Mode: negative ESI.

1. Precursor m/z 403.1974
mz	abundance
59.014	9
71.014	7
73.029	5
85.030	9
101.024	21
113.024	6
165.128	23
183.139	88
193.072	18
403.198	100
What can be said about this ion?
C19H31O9-; most likely C19H32O9 as [M-H]-. No structure assigned. Estimated probability 0.94. Collision energy 27.5.
Annotated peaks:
  403.198 precursor
  193.072 C7H13O6-
  183.139 C11H19O2-
  165.128 C11H17O-
  113.024 C5H5O3-
  101.024 C4H5O3-
  85.030 C4H5O2-
  73.029 C3H5O2-
  71.014 C3H3O2-
  59.014 C2H3O2-

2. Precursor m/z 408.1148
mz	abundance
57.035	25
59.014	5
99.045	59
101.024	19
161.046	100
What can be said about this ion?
Precursor ion composition C15H22NO12-; no structure assigned. Collision energy 27.5.
Annotated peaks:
  161.046 C6H9O5-
  101.024 C4H5O3-
  99.045 C5H7O2-
  59.014 C2H3O2-
  57.035 C3H5O-

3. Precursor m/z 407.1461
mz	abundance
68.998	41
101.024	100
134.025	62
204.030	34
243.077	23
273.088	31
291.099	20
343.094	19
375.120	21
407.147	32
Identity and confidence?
C19H23N2O8-; most likely C19H24N2O8 as [M-H]-. No structure assigned. Estimated probability 0.99. Collision energy 27.5.
Annotated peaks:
  407.147 precursor
  375.120 C18H19N2O7- (CH4O lost)
  343.094 C17H15N2O6- (C2H8O2 lost)
  291.099 C14H15N2O5- (C5H8O3 lost)
  273.088 C14H13N2O4- (C5H10O4 lost)
  243.077 C13H11N2O3- (C6H12O5 lost)
  204.030 C10H6NO4-
  134.025 C7H4NO2-
  101.024 C4H5O3-
  68.998 C3HO2-

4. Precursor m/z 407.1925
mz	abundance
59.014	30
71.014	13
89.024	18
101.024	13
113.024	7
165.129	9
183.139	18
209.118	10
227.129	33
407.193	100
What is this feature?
Composition C18H31O10-; not identified further. Likely class: Fatty Acyls. Estimated probability 1.00. Collision energy 27.5.
Annotated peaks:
  407.193 precursor
  227.129 C12H19O4- (C6H12O6 lost)
  209.118 C12H17O3- (C6H14O7 lost)
  183.139 C11H19O2-
  165.129 C11H17O-
  113.024 C5H5O3-
  101.024 C4H5O3-
  89.024 C3H5O3-
  71.014 C3H3O2-
  59.014 C2H3O2-

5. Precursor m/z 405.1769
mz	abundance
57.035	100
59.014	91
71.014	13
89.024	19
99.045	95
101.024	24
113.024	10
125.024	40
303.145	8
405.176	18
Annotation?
Composition C18H29O10-; not identified further. Likely class: Saccharolipids. Estimated probability 1.00. Collision energy 27.5.
Annotated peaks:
  405.176 precursor
  303.145 C14H23O7- (C4H6O3 lost)
  125.024 C6H5O3-
  113.024 C5H5O3-
  101.024 C4H5O3-
  99.045 C5H7O2-
  89.024 C3H5O3-
  71.014 C3H3O2-
  59.014 C2H3O2-
  57.035 C3H5O-

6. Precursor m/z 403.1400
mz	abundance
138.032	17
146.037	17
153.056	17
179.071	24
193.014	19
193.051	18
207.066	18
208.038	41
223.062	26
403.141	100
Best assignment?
Composition C21H23O8-; not identified further. Estimated probability 0.99. Collision energy 27.5.
Annotated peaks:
  403.141 precursor
  223.062 C11H11O5- (C10H12O3 lost)
  208.038 C10H8O5-•
  207.066 C11H11O4- (C10H12O4 lost)
  193.051 C10H9O4-
  193.014 C9H5O5-
  179.071 C10H11O3-
  153.056 C8H9O3-
  146.037 C9H6O2-•
  138.032 C7H6O3-•

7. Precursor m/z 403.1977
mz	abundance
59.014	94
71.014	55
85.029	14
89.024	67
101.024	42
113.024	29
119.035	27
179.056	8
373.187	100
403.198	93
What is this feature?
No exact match. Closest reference: a known compound, CC1=C(COC2OC(CO)C(O)C(O)C2O)C(C(CO)C(=O)O)CC1 ([M-H]- 361.1504), shifted by +42.0470 (+C3H6). Formula C19H32O9, [M-H]-. Treat the relationship as a lead only. Collision energy 27.5.
Annotated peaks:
  403.198 precursor
  373.187 C18H29O8- (CH2O lost)
  179.056 C6H11O6-
  119.035 C4H7O4-
  113.024 C5H5O3-
  101.024 C4H5O3-
  89.024 C3H5O3-
  85.029 C4H5O2-
  71.014 C3H3O2-
  59.014 C2H3O2-

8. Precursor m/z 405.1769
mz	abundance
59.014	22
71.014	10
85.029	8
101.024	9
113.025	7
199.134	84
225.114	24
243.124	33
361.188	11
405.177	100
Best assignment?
Composition C18H29O10-; not identified further. Likely class: Fatty Acyls. Estimated probability 1.00. Collision energy 27.5.
Annotated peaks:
  405.177 precursor
  361.188 C17H29O8- (CO2 lost)
  243.124 C12H19O5- (C6H10O5 lost)
  225.114 C12H17O4- (C6H12O6 lost)
  199.134 C11H19O3-
  113.025 C5H5O3-
  101.024 C4H5O3-
  85.029 C4H5O2-
  71.014 C3H3O2-
  59.014 C2H3O2-

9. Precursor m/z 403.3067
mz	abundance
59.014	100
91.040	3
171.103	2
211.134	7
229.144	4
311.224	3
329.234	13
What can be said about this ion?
C22H43O6-; most likely C22H44O6 as [M-H]-. No structure assigned. Estimated probability 0.73. Collision energy 27.5.
Annotated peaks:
  329.234 C18H33O5- (C4H10O lost)
  229.144 C12H21O4- (C10H22O2 lost)
  211.134 C12H19O3- (C10H24O3 lost)
  59.014 C2H3O2-

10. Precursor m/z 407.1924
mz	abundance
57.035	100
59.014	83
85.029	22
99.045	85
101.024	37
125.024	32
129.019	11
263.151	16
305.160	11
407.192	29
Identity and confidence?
Composition C18H31O10-; not identified further. Likely class: Saccharolipids. Estimated probability 1.00. Collision energy 27.5.
Annotated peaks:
  407.192 precursor
  305.160 C14H25O7- (C4H6O3 lost)
  263.151 C12H23O6- (C6H8O4 lost)
  129.019 C5H5O4-
  125.024 C6H5O3-
  101.024 C4H5O3-
  99.045 C5H7O2-
  85.029 C4H5O2-
  59.014 C2H3O2-
  57.035 C3H5O-

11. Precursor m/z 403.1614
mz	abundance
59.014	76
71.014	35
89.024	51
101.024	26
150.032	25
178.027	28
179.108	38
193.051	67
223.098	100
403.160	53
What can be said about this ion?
Composition C18H27O10-; not identified further. Estimated probability 1.00. Collision energy 27.5.
Annotated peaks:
  403.160 precursor
  223.098 C12H15O4- (C6H12O6 lost)
  193.051 C10H9O4-
  179.108 C11H15O2-
  178.027 C9H6O4-•
  150.032 C8H6O3-•
  101.024 C4H5O3-
  89.024 C3H5O3-
  71.014 C3H3O2-
  59.014 C2H3O2-

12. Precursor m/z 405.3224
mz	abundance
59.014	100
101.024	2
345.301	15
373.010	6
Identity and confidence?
Tentative composition C22H45O6-. Estimated probability 0.78. Collision energy 27.5.
Annotated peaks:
  345.301 C20H41O4- (C2H4O2 lost)
  59.014 C2H3O2-

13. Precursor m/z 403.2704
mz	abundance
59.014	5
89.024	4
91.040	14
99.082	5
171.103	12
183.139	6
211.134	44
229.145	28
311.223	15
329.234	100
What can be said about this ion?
Composition C21H39O7-; not identified further. Likely class: Fatty Acyls. Estimated probability 1.00. Collision energy 27.5.
Annotated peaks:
  329.234 C18H33O5- (C3H6O2 lost)
  311.223 C18H31O4- (C3H8O3 lost)
  229.145 C12H21O4- (C9H18O3 lost)
  211.134 C12H19O3- (C9H20O4 lost)
  183.139 C11H19O2-
  171.103 C9H15O3-
  99.082 C6H11O-
  91.040 C3H7O3-
  89.024 C3H5O3-
  59.014 C2H3O2-

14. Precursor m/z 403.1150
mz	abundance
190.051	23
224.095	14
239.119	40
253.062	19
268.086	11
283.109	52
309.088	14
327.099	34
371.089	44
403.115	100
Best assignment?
C19H19N2O8-; most likely C19H20N2O8 as [M-H]-. No structure assigned. Estimated probability 0.92. Collision energy 27.5.
Annotated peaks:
  403.115 precursor
  371.089 C18H15N2O7- (CH4O lost)
  327.099 C17H15N2O5- (C2H4O3 lost)
  309.088 C17H13N2O4- (C2H6O4 lost)
  283.109 C16H15N2O3- (C3H4O5 lost)
  268.086 C15H12N2O3-•
  253.062 C14H9N2O3- (C5H10O5 lost)
  239.119 C15H15N2O- (C4H4O7 lost)
  224.095 C14H12N2O-•
  190.051 C10H8NO3-

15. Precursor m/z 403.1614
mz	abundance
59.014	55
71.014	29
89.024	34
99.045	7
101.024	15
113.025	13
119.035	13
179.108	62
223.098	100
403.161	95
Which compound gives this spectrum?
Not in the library, but it fragments like 12:4+3O fatty acyl hexoside (O=C(O)CC1CCC(=O)C1CC=CCCOC1OC(CO)C(O)C(O)C1O) offset by +15.9949 = +O. That gives C18H28O10 ([M-H]-). Likely change: an extra oxygen (hydroxylated or oxidized form). Treat the relationship as a lead only. Collision energy 27.5.
Annotated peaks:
  403.161 precursor
  223.098 C12H15O4- (C6H12O6 lost)
  179.108 C11H15O2-
  119.035 C4H7O4-
  113.025 C5H5O3-
  101.024 C4H5O3-
  89.024 C3H5O3-
  71.014 C3H3O2-
  59.014 C2H3O2-

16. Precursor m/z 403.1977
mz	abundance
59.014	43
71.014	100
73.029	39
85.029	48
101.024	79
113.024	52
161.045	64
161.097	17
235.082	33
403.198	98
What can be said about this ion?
C19H31O9-; most likely C19H32O9 as [M-H]-. No structure assigned. Estimated probability 0.90. Collision energy 27.5.
Annotated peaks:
  403.198 precursor
  235.082 C9H15O7- (C10H16O2 lost)
  161.097 C11H13O-
  161.045 C6H9O5-
  113.024 C5H5O3-
  101.024 C4H5O3-
  85.029 C4H5O2-
  73.029 C3H5O2-
  71.014 C3H3O2-
  59.014 C2H3O2-

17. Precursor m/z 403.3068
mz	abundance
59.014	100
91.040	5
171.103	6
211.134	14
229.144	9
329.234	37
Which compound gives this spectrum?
Composition C22H43O6-; not identified further. Estimated probability 0.94. Collision energy 27.5.
Annotated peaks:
  329.234 C18H33O5- (C4H10O lost)
  229.144 C12H21O4- (C10H22O2 lost)
  211.134 C12H19O3- (C10H24O3 lost)
  171.103 C9H15O3-
  91.040 C3H7O3-
  59.014 C2H3O2-

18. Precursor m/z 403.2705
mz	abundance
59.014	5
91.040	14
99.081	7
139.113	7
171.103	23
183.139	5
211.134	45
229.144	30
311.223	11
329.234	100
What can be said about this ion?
Composition C21H39O7-; not identified further. Likely class: Fatty Acyls. Estimated probability 1.00. Collision energy 27.5.
Annotated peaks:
  329.234 C18H33O5- (C3H6O2 lost)
  311.223 C18H31O4- (C3H8O3 lost)
  229.144 C12H21O4- (C9H18O3 lost)
  211.134 C12H19O3- (C9H20O4 lost)
  183.139 C11H19O2-
  171.103 C9H15O3-
  139.113 C9H15O-
  99.081 C6H11O-
  91.040 C3H7O3-
  59.014 C2H3O2-

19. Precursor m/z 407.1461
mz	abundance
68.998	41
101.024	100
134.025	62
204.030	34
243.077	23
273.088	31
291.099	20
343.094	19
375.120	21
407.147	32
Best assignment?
C19H23N2O8-; most likely C19H24N2O8 as [M-H]-. No structure assigned. Estimated probability 0.99. Collision energy 27.5.
Annotated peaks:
  407.147 precursor
  375.120 C18H19N2O7- (CH4O lost)
  343.094 C17H15N2O6- (C2H8O2 lost)
  291.099 C14H15N2O5- (C5H8O3 lost)
  273.088 C14H13N2O4- (C5H10O4 lost)
  243.077 C13H11N2O3- (C6H12O5 lost)
  204.030 C10H6NO4-
  134.025 C7H4NO2-
  101.024 C4H5O3-
  68.998 C3HO2-

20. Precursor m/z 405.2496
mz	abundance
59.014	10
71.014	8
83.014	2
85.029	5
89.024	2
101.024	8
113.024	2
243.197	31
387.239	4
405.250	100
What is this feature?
C20H37O8-; most likely C20H38O8 as [M-H]-. No structure assigned. Estimated probability 0.99. Collision energy 27.5.
Annotated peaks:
  405.250 precursor
  387.239 C20H35O7- (H2O lost)
  243.197 C14H27O3- (C6H10O5 lost)
  113.024 C5H5O3-
  101.024 C4H5O3-
  89.024 C3H5O3-
  85.029 C4H5O2-
  83.014 C4H3O2-
  71.014 C3H3O2-
  59.014 C2H3O2-
Chance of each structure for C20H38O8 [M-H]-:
  15% O=C(O)CCCCCCCCCCCCCOC1OC(CO)C(O)C(O)C1O (in silico)
  85% something else

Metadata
Source given for the study: Astragalus membranaceus
MS platform: Q Exactive
Data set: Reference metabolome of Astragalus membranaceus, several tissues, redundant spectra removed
